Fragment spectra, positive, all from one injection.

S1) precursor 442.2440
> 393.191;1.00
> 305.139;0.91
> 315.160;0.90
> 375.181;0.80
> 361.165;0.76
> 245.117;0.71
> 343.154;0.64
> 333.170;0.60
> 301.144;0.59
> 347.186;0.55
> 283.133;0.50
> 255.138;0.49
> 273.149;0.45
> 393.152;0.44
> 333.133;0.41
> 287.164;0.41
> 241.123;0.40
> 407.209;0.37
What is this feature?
Likely formula C22H32O8 ([M+NH4]+, ion C22H36NO8+). (p = 0.95). It comes off at 555 s.
Annotated peaks: 393.191 C21H29O7+ | 375.181 C21H27O6+ | 361.165 C20H25O6+ | 347.186 C20H27O5+ | 343.154 C20H23O5+ | 333.170 C19H25O5+ | 315.160 C19H23O4+ | 241.123 C16H17O2+

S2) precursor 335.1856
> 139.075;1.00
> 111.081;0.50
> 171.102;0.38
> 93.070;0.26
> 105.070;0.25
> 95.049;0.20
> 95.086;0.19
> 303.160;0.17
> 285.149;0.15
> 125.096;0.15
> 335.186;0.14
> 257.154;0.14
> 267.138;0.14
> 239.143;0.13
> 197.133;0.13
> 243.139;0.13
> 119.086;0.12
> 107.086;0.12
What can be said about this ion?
Ion formula C19H27O5+; adduct and structure open. (p = 1.00). It comes off at 556 s.
Annotated peaks: 335.186 C19H27O5+ (precursor) | 303.160 C18H23O4+ | 285.149 C18H21O3+ | 267.138 C18H19O2+ | 257.154 C17H21O2+ | 243.139 C16H19O2+ | 239.143 C17H19O+ | 197.133 C15H17+ | 171.102 C9H15O3+ | 139.075 C8H11O2+ | 125.096 C8H13O+ | 119.086 C9H11+ | 111.081 C7H11O+ | 107.086 C8H11+ | 105.070 C8H9+ | 95.086 C7H11+ | 95.049 C6H7O+ | 93.070 C7H9+

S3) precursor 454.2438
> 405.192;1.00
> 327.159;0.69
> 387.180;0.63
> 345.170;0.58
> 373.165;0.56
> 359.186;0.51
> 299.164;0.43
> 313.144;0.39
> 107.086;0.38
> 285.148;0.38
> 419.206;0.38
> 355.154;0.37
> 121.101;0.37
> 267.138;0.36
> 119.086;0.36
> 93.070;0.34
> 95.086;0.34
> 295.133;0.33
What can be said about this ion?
Likely formula C23H32O8 ([M+NH4]+, ion C23H36NO8+). (p = 0.97). It comes off at 559 s.
Annotated peaks: 419.206 C23H31O7+ | 405.192 C22H29O7+ | 387.180 C22H27O6+ | 373.165 C21H25O6+ | 359.186 C21H27O5+ | 355.154 C21H23O5+ | 345.170 C20H25O5+ | 327.159 C20H23O4+ | 121.101 C9H13+ | 119.086 C9H11+ | 107.086 C8H11+ | 95.086 C7H11+ | 93.070 C7H9+

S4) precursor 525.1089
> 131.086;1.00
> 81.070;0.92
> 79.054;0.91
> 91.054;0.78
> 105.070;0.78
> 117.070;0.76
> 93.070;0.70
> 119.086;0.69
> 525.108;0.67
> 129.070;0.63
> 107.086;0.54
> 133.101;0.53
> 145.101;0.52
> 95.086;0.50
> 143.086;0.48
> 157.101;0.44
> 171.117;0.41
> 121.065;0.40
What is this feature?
The ion is best explained as C19H25O17+. It comes off at 560 s.
Annotated peaks: 525.108 C19H25O17+ (precursor) | 171.117 C13H15+ | 157.101 C12H13+ | 145.101 C11H13+ | 143.086 C11H11+ | 133.101 C10H13+ | 131.086 C10H11+ | 129.070 C10H9+ | 121.065 C8H9O+ | 119.086 C9H11+ | 117.070 C9H9+ | 107.086 C8H11+ | 105.070 C8H9+ | 95.086 C7H11+ | 93.070 C7H9+ | 91.054 C7H7+ | 81.070 C6H9+ | 79.054 C6H7+

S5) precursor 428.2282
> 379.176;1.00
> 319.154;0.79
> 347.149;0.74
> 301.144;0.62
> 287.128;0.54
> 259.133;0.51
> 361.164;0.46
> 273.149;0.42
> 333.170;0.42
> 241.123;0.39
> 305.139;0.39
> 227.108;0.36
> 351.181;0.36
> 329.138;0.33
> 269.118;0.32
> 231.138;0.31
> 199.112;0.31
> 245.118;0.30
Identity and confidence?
Likely formula C21H30O8 ([M+NH4]+, ion C21H34NO8+). (p = 0.98). It comes off at 560 s.
Annotated peaks: 379.176 C20H27O7+ | 361.164 C20H25O6+ | 351.181 C19H27O6+ | 347.149 C19H23O6+ | 333.170 C19H25O5+ | 329.138 C19H21O5+ | 319.154 C18H23O5+ | 301.144 C18H21O4+ | 231.138 C15H19O2+ | 227.108 C15H15O2+ | 199.112 C14H15O+

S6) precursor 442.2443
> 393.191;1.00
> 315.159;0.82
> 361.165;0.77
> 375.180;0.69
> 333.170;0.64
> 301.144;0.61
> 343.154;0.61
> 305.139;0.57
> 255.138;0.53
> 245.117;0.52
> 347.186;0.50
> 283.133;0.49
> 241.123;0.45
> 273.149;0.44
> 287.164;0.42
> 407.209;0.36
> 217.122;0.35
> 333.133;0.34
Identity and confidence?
Likely formula C22H32O8 ([M+NH4]+, ion C22H36NO8+). (p = 0.97). It comes off at 561 s.
Annotated peaks: 393.191 C21H29O7+ | 375.180 C21H27O6+ | 361.165 C20H25O6+ | 347.186 C20H27O5+ | 343.154 C20H23O5+ | 333.170 C19H25O5+ | 315.159 C19H23O4+ | 241.123 C16H17O2+ | 217.122 C14H17O2+

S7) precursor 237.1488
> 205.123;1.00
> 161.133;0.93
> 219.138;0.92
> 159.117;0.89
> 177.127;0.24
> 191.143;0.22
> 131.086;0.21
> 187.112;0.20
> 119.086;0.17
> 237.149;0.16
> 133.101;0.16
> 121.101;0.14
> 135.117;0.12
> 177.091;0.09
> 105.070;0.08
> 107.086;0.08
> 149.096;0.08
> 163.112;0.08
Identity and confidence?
Likely formula C14H20O3 ([M+H]+, ion C14H21O3+). (p = 0.90). It comes off at 562 s.
Annotated peaks: 237.149 C14H21O3+ (precursor) | 219.138 C14H19O2+ | 205.123 C13H17O2+ | 191.143 C13H19O+ | 187.112 C13H15O+ | 177.127 C12H17O+ | 177.091 C11H13O2+ | 163.112 C11H15O+ | 161.133 C12H17+ | 159.117 C12H15+ | 149.096 C10H13O+ | 135.117 C10H15+ | 133.101 C10H13+ | 131.086 C10H11+ | 121.101 C9H13+ | 119.086 C9H11+ | 107.086 C8H11+ | 105.070 C8H9+

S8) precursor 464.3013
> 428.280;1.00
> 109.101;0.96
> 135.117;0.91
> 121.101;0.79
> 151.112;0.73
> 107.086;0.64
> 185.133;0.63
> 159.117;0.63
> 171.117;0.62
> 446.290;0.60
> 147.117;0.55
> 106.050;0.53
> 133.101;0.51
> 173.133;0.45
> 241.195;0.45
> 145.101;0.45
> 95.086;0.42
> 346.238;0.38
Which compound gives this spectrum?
Ion formula C26H42NO6+; adduct and structure open. (p = 1.00). It comes off at 563 s.
Annotated peaks: 446.290 C26H40NO5+ | 428.280 C26H38NO4+ | 346.238 C21H32NO3+ | 241.195 C18H25+ | 185.133 C14H17+ | 173.133 C13H17+ | 171.117 C13H15+ | 159.117 C12H15+ | 151.112 C10H15O+ | 147.117 C11H15+ | 145.101 C11H13+ | 135.117 C10H15+ | 133.101 C10H13+ | 121.101 C9H13+ | 109.101 C8H13+ | 107.086 C8H11+ | 106.050 C3H8NO3+ | 95.086 C7H11+

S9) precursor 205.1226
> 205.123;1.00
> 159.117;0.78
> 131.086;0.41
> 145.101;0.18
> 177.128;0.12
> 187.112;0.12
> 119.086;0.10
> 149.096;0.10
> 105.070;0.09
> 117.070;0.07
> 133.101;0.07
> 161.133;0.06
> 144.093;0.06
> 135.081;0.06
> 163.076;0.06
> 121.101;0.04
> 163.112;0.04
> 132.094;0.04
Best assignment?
Ion formula C13H17O2+; adduct and structure open. (p = 1.00). It comes off at 563 s.
Annotated peaks: 205.123 C13H17O2+ (precursor) | 187.112 C13H15O+ | 177.128 C12H17O+ | 163.112 C11H15O+ | 163.076 C10H11O2+ | 161.133 C12H17+ | 159.117 C12H15+ | 149.096 C10H13O+ | 145.101 C11H13+ | 135.081 C9H11O+ | 133.101 C10H13+ | 131.086 C10H11+ | 121.101 C9H13+ | 119.086 C9H11+ | 117.070 C9H9+ | 105.070 C8H9+

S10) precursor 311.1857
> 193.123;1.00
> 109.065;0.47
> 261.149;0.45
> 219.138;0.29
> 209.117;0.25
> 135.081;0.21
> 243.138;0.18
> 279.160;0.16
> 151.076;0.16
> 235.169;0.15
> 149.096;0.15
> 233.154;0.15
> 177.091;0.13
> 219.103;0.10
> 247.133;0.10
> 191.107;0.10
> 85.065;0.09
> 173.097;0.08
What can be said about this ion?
Ion formula C17H27O5+; adduct and structure open. (p = 1.00). It comes off at 564 s.
Annotated peaks: 279.160 C16H23O4+ | 261.149 C16H21O3+ | 247.133 C15H19O3+ | 243.138 C16H19O2+ | 235.169 C15H23O2+ | 233.154 C15H21O2+ | 219.138 C14H19O2+ | 209.117 C12H17O3+ | 193.123 C12H17O2+ | 191.107 C12H15O2+ | 177.091 C11H13O2+ | 151.076 C9H11O2+ | 149.096 C10H13O+ | 135.081 C9H11O+ | 109.065 C7H9O+ | 85.065 C5H9O+

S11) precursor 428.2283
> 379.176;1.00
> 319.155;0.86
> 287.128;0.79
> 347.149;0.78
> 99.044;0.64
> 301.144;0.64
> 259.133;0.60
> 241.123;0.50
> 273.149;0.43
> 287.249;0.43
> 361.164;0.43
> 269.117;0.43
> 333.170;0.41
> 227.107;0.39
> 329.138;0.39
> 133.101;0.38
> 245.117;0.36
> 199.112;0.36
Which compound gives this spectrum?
Likely formula C21H30O8 ([M+NH4]+, ion C21H34NO8+). (p = 0.97). It comes off at 567 s.
Annotated peaks: 379.176 C20H27O7+ | 361.164 C20H25O6+ | 347.149 C19H23O6+ | 333.170 C19H25O5+ | 329.138 C19H21O5+ | 319.155 C18H23O5+ | 301.144 C18H21O4+ | 227.107 C15H15O2+ | 199.112 C14H15O+ | 133.101 C10H13+ | 99.044 C5H7O2+

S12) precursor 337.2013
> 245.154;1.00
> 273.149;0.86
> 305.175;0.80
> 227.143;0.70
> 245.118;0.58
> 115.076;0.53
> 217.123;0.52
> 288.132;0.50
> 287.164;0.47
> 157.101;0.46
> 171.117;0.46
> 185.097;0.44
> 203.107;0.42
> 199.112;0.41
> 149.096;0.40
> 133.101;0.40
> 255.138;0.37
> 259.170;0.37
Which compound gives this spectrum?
Ion formula C19H29O5+; adduct and structure open. (p = 0.99). It comes off at 573 s.
Annotated peaks: 305.175 C18H25O4+ | 287.164 C18H23O3+ | 273.149 C17H21O3+ | 259.170 C17H23O2+ | 255.138 C17H19O2+ | 245.154 C16H21O2+ | 227.143 C16H19O+ | 217.123 C14H17O2+ | 203.107 C13H15O2+ | 185.097 C13H13O+ | 171.117 C13H15+ | 157.101 C12H13+ | 149.096 C10H13O+ | 133.101 C10H13+ | 115.076 C6H11O2+

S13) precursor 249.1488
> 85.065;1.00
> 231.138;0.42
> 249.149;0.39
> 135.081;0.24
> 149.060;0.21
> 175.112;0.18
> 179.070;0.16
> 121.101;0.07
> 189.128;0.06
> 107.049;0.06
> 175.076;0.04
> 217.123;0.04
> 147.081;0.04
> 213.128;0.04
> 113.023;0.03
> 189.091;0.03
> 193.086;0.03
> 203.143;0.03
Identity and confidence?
Likely formula C15H20O3 ([M+H]+, ion C15H21O3+). (p = 0.90). It comes off at 578 s.
Annotated peaks: 249.149 C15H21O3+ (precursor) | 231.138 C15H19O2+ | 217.123 C14H17O2+ | 189.128 C13H17O+ | 179.070 C10H11O3+ | 175.112 C12H15O+ | 175.076 C11H11O2+ | 149.060 C9H9O2+ | 135.081 C9H11O+ | 121.101 C9H13+ | 107.049 C7H7O+ | 85.065 C5H9O+

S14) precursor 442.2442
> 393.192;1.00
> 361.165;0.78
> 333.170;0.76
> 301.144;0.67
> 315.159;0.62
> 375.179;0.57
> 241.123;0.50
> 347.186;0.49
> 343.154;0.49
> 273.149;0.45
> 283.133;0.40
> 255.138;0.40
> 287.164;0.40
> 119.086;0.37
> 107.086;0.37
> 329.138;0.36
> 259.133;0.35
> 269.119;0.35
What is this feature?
Likely formula C22H32O8 ([M+NH4]+, ion C22H36NO8+). (p = 0.97). It comes off at 579 s.
Annotated peaks: 393.192 C21H29O7+ | 361.165 C20H25O6+ | 347.186 C20H27O5+ | 343.154 C20H23O5+ | 333.170 C19H25O5+ | 329.138 C19H21O5+ | 315.159 C19H23O4+ | 241.123 C16H17O2+ | 119.086 C9H11+ | 107.086 C8H11+

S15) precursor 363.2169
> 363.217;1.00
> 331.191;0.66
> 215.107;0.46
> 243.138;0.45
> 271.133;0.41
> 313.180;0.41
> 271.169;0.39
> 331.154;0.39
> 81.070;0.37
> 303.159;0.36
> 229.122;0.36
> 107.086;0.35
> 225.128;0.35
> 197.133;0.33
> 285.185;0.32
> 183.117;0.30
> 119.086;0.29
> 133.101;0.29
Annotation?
Ion formula C21H31O5+; adduct and structure open. (p = 1.00). It comes off at 581 s.
Annotated peaks: 363.217 C21H31O5+ (precursor) | 331.191 C20H27O4+ | 313.180 C20H25O3+ | 303.159 C18H23O4+ | 285.185 C19H25O2+ | 271.169 C18H23O2+ | 243.138 C16H19O2+ | 229.122 C15H17O2+ | 215.107 C14H15O2+ | 197.133 C15H17+ | 183.117 C14H15+ | 133.101 C10H13+ | 119.086 C9H11+ | 107.086 C8H11+ | 81.070 C6H9+

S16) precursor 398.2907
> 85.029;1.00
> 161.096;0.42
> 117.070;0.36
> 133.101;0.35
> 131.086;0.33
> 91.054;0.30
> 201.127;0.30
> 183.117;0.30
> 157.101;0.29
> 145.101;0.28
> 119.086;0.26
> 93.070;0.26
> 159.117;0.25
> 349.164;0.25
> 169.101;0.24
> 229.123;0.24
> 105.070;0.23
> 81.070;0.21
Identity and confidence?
Ion formula C22H40NO5+; adduct and structure open. (p = 1.00). It comes off at 584 s.
Annotated peaks: 201.127 C14H17O+ | 183.117 C14H15+ | 169.101 C13H13+ | 161.096 C11H13O+ | 159.117 C12H15+ | 157.101 C12H13+ | 145.101 C11H13+ | 133.101 C10H13+ | 131.086 C10H11+ | 119.086 C9H11+ | 117.070 C9H9+ | 105.070 C8H9+ | 93.070 C7H9+ | 91.054 C7H7+ | 85.029 C4H5O2+ | 81.070 C6H9+

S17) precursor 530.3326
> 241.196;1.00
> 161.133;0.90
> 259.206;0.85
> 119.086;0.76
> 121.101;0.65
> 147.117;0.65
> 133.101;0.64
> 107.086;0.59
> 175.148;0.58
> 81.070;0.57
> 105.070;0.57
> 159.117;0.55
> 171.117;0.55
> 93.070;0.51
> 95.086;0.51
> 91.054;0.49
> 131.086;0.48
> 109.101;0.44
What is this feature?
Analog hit: a known compound | C=C1C(OC2OC(CO)C(O)C(O)C2O)CC2C(C)(C)C(O)CCC2(C)C1CCC(C)=CCO | [M+NH4]+ | delta +27.9949 | +CO. That gives C27H44O9 ([M+NH4]+). Treat the relationship as a lead only. It comes off at 584 s.
Annotated peaks: 241.196 C18H25+ | 175.148 C13H19+ | 171.117 C13H15+ | 161.133 C12H17+ | 159.117 C12H15+ | 147.117 C11H15+ | 133.101 C10H13+ | 131.086 C10H11+ | 121.101 C9H13+ | 119.086 C9H11+ | 109.101 C8H13+ | 107.086 C8H11+ | 105.070 C8H9+ | 95.086 C7H11+ | 93.070 C7H9+ | 91.054 C7H7+ | 81.070 C6H9+

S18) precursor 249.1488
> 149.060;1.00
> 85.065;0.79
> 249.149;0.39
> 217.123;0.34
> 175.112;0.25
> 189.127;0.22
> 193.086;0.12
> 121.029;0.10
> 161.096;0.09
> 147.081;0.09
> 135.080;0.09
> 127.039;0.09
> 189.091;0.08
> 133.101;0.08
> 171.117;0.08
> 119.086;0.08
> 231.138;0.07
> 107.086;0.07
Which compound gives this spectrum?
Ion formula C15H21O3+; adduct and structure open. (p = 1.00). It comes off at 585 s.
Annotated peaks: 249.149 C15H21O3+ (precursor) | 231.138 C15H19O2+ | 217.123 C14H17O2+ | 193.086 C11H13O3+ | 189.127 C13H17O+ | 189.091 C12H13O2+ | 175.112 C12H15O+ | 171.117 C13H15+ | 161.096 C11H13O+ | 149.060 C9H9O2+ | 147.081 C10H11O+ | 135.080 C9H11O+ | 133.101 C10H13+ | 127.039 C6H7O3+ | 121.029 C7H5O2+ | 119.086 C9H11+ | 107.086 C8H11+ | 85.065 C5H9O+

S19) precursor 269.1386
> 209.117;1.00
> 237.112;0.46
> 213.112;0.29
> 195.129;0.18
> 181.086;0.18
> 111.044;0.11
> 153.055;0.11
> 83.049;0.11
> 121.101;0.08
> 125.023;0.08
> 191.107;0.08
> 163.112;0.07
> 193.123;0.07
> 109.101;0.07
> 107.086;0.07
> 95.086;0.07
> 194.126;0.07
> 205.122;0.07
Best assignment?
Likely formula C14H20O5 ([M+H]+, ion C14H21O5+). (p = 0.91). It comes off at 602 s.
Annotated peaks: 237.112 C13H17O4+ | 213.112 C11H17O4+ | 209.117 C12H17O3+ | 205.122 C13H17O2+ | 193.123 C12H17O2+ | 191.107 C12H15O2+ | 181.086 C10H13O3+ | 163.112 C11H15O+ | 153.055 C8H9O3+ | 125.023 C6H5O3+ | 121.101 C9H13+ | 111.044 C6H7O2+ | 109.101 C8H13+ | 107.086 C8H11+ | 95.086 C7H11+ | 83.049 C5H7O+

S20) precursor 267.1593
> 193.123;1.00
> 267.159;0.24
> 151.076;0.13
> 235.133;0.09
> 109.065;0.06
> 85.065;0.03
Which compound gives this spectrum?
Ion formula C15H23O4+; adduct and structure open. (p = 1.00). It comes off at 602 s.
Annotated peaks: 267.159 C15H23O4+ (precursor) | 235.133 C14H19O3+ | 193.123 C12H17O2+ | 151.076 C9H11O2+ | 109.065 C7H9O+

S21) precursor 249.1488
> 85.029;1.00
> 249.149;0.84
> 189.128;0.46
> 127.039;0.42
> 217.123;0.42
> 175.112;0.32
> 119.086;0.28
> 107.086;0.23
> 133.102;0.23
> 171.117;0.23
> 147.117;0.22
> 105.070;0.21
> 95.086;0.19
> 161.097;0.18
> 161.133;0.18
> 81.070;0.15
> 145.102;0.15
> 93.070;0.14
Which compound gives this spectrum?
Ion formula C15H21O3+; adduct and structure open. (p = 1.00). It comes off at 604 s.
Annotated peaks: 249.149 C15H21O3+ (precursor) | 217.123 C14H17O2+ | 189.128 C13H17O+ | 175.112 C12H15O+ | 171.117 C13H15+ | 161.133 C12H17+ | 161.097 C11H13O+ | 147.117 C11H15+ | 145.102 C11H13+ | 133.102 C10H13+ | 127.039 C6H7O3+ | 119.086 C9H11+ | 107.086 C8H11+ | 105.070 C8H9+ | 95.086 C7H11+ | 93.070 C7H9+ | 85.029 C4H5O2+ | 81.070 C6H9+

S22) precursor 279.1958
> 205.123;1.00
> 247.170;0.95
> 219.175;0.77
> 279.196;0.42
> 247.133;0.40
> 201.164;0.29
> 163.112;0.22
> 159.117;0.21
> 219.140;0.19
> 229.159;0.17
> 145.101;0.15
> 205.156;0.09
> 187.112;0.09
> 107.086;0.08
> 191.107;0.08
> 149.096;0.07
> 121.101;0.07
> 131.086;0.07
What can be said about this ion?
Ion formula C17H27O3+; adduct and structure open. (p = 1.00). It comes off at 606 s.
Annotated peaks: 279.196 C17H27O3+ (precursor) | 247.170 C16H23O2+ | 229.159 C16H21O+ | 219.175 C15H23O+ | 205.123 C13H17O2+ | 201.164 C15H21+ | 191.107 C12H15O2+ | 163.112 C11H15O+ | 159.117 C12H15+ | 149.096 C10H13O+ | 145.101 C11H13+ | 131.086 C10H11+ | 121.101 C9H13+ | 107.086 C8H11+

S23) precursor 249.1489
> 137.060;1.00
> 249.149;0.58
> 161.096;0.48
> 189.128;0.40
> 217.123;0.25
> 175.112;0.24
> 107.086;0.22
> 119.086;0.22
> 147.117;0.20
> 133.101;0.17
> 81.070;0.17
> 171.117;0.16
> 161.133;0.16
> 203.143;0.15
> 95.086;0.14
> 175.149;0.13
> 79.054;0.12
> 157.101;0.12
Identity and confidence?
Ion formula C15H21O3+; adduct and structure open. (p = 1.00). It comes off at 610 s.
Annotated peaks: 249.149 C15H21O3+ (precursor) | 217.123 C14H17O2+ | 203.143 C14H19O+ | 189.128 C13H17O+ | 175.149 C13H19+ | 175.112 C12H15O+ | 171.117 C13H15+ | 161.133 C12H17+ | 161.096 C11H13O+ | 157.101 C12H13+ | 147.117 C11H15+ | 137.060 C8H9O2+ | 133.101 C10H13+ | 119.086 C9H11+ | 107.086 C8H11+ | 95.086 C7H11+ | 81.070 C6H9+ | 79.054 C6H7+

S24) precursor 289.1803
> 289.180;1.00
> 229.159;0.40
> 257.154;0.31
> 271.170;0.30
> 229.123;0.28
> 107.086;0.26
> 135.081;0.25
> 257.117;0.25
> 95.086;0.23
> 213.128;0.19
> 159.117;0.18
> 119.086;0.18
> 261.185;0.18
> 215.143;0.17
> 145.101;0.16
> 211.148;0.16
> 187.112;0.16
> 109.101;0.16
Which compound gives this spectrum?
Ion formula C18H25O3+; adduct and structure open. (p = 0.99). It comes off at 615 s.
Annotated peaks: 289.180 C18H25O3+ (precursor) | 271.170 C18H23O2+ | 261.185 C17H25O2+ | 257.154 C17H21O2+ | 229.159 C16H21O+ | 229.123 C15H17O2+ | 215.143 C15H19O+ | 213.128 C15H17O+ | 211.148 C16H19+ | 187.112 C13H15O+ | 159.117 C12H15+ | 145.101 C11H13+ | 135.081 C9H11O+ | 119.086 C9H11+ | 109.101 C8H13+ | 107.086 C8H11+ | 95.086 C7H11+

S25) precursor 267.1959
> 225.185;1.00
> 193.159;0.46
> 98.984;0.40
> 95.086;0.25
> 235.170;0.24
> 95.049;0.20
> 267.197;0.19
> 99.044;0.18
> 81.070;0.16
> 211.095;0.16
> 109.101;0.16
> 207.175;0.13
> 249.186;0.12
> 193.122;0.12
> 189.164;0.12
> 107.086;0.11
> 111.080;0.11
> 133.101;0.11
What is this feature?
Ion formula C16H27O3+; adduct and structure open. (p = 0.98). It comes off at 615 s.
Annotated peaks: 267.197 C16H27O3+ (precursor) | 249.186 C16H25O2+ | 235.170 C15H23O2+ | 225.185 C14H25O2+ | 207.175 C14H23O+ | 193.159 C13H21O+ | 193.122 C12H17O2+ | 189.164 C14H21+ | 133.101 C10H13+ | 111.080 C7H11O+ | 109.101 C8H13+ | 107.086 C8H11+ | 99.044 C5H7O2+ | 95.086 C7H11+ | 95.049 C6H7O+ | 81.070 C6H9+

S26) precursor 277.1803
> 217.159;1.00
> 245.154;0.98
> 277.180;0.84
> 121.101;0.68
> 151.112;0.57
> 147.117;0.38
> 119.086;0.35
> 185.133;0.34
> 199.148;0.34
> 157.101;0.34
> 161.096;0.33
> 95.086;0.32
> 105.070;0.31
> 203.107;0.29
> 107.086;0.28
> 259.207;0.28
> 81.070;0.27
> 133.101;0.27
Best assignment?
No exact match. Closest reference: 12,15-dihydroxy-7-methyl-8-oxabicyclo[11.3.0]hexadeca-2,10-dien-9-one, CC1CCCC=CC2CC(O)CC2C(O)C=CC(=O)O1 ([M+H-H2O]+ 263.1642), shifted by +14.0157 (+CH2). Ion formula C17H25O3+. Treat the relationship as a lead only. It comes off at 615 s.
Annotated peaks: 277.180 C17H25O3+ (precursor) | 245.154 C16H21O2+ | 217.159 C15H21O+ | 203.107 C13H15O2+ | 199.148 C15H19+ | 185.133 C14H17+ | 161.096 C11H13O+ | 157.101 C12H13+ | 151.112 C10H15O+ | 147.117 C11H15+ | 133.101 C10H13+ | 121.101 C9H13+ | 119.086 C9H11+ | 107.086 C8H11+ | 105.070 C8H9+ | 95.086 C7H11+ | 81.070 C6H9+

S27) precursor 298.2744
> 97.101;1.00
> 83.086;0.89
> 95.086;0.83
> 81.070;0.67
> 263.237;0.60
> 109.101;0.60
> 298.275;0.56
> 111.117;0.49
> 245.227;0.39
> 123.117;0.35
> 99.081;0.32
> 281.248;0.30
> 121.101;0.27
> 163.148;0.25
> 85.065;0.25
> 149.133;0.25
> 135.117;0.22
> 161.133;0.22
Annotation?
Ion formula C18H36NO2+; adduct and structure open. (p = 1.00). It comes off at 615 s.
Annotated peaks: 298.275 C18H36NO2+ (precursor) | 281.248 C18H33O2+ | 263.237 C18H31O+ | 245.227 C18H29+ | 163.148 C12H19+ | 161.133 C12H17+ | 149.133 C11H17+ | 135.117 C10H15+ | 123.117 C9H15+ | 121.101 C9H13+ | 111.117 C8H15+ | 109.101 C8H13+ | 99.081 C6H11O+ | 97.101 C7H13+ | 95.086 C7H11+ | 85.065 C5H9O+ | 83.086 C6H11+ | 81.070 C6H9+

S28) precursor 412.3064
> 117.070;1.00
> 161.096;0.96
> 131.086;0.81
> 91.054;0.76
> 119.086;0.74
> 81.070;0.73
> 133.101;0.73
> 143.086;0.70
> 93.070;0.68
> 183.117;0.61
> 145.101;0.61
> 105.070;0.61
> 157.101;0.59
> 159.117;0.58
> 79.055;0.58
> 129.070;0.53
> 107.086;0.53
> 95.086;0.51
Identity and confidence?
Ion formula C23H42NO5+; adduct and structure open. (p = 0.97). It comes off at 619 s.
Annotated peaks: 183.117 C14H15+ | 161.096 C11H13O+ | 159.117 C12H15+ | 157.101 C12H13+ | 145.101 C11H13+ | 143.086 C11H11+ | 133.101 C10H13+ | 131.086 C10H11+ | 129.070 C10H9+ | 119.086 C9H11+ | 117.070 C9H9+ | 107.086 C8H11+ | 105.070 C8H9+ | 95.086 C7H11+ | 93.070 C7H9+ | 91.054 C7H7+ | 81.070 C6H9+ | 79.055 C6H7+

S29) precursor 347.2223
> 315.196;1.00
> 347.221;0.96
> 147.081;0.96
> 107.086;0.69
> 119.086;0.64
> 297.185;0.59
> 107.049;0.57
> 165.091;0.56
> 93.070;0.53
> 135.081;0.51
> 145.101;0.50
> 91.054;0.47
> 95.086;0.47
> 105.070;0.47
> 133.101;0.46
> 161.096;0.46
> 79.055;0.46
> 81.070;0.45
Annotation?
Ion formula C21H31O4+; adduct and structure open. (p = 1.00). It comes off at 620 s.
Annotated peaks: 347.221 C21H31O4+ (precursor) | 315.196 C20H27O3+ | 297.185 C20H25O2+ | 165.091 C10H13O2+ | 161.096 C11H13O+ | 147.081 C10H11O+ | 145.101 C11H13+ | 135.081 C9H11O+ | 133.101 C10H13+ | 119.086 C9H11+ | 107.086 C8H11+ | 107.049 C7H7O+ | 105.070 C8H9+ | 95.086 C7H11+ | 93.070 C7H9+ | 91.054 C7H7+ | 81.070 C6H9+ | 79.055 C6H7+

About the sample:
Source given for the study: Ocean Environmental Samples
MS platform: Q Exactive
Study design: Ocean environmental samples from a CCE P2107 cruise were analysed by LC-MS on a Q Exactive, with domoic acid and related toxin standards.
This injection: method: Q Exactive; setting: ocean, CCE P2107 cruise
Study: 220420 CCEP2107JA EnvMetabOrbi
Tags: Ocean
Accession: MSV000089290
